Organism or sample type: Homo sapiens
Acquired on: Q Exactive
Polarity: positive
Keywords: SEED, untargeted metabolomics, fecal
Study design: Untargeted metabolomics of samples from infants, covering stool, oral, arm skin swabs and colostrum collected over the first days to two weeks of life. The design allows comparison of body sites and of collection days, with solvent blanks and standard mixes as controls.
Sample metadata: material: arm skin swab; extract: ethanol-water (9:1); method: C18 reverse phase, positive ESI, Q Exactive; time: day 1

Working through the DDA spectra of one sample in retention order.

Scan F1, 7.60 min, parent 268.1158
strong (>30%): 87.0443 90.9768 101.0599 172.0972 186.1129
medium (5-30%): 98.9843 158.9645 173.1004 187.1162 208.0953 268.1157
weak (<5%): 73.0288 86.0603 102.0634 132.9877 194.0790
No annotation.

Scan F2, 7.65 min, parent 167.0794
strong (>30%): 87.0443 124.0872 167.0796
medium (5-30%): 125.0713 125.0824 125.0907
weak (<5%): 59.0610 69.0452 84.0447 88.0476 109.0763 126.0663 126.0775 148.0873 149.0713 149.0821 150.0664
Unassigned.

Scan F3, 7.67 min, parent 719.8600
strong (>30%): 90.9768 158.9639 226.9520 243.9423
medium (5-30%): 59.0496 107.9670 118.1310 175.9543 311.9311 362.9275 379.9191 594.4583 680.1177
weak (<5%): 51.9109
Unassigned.

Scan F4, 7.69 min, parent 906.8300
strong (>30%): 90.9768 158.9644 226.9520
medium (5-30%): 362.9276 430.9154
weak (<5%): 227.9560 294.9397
No confident match or formula.

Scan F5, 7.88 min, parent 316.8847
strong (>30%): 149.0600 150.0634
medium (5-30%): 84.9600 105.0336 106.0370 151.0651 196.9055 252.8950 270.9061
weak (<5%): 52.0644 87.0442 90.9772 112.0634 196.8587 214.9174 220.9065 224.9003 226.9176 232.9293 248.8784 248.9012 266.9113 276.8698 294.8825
Not annotated.

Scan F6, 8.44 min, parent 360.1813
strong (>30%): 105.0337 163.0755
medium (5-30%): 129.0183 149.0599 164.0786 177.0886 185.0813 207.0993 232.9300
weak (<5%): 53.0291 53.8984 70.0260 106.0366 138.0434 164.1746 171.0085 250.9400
Ion C20H26NO5+, likely [M+NH4]+ of C20H22O5; structure open. Class: Benzene and substituted derivatives.
Chance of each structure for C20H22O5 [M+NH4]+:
Di(propylene glycol) dibenzoate, CC(COCC(C)OC(=O)c1ccccc1)OC(=O)c1ccccc1 (30%)
2-(2-benzoyloxypropoxy)propyl benzoate, CC(COC(=O)c1ccccc1)OCC(C)OC(=O)c1ccccc1 (14%)
3-(3-benzoyloxypropoxy)propyl benzoate, O=C(OCCCOCCCOC(=O)c1ccccc1)c1ccccc1 (8%)
2-(1-benzoyloxypropan-2-yloxy)propyl benzoate, CC(COC(=O)c1ccccc1)OC(C)COC(=O)c1ccccc1 (7%)
not listed (41%)
Fragment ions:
185.0813 C9H13O4+
163.0755 C10H11O2+
149.0599 C9H9O2+
129.0183 C5H5O4+
105.0337 C7H5O+
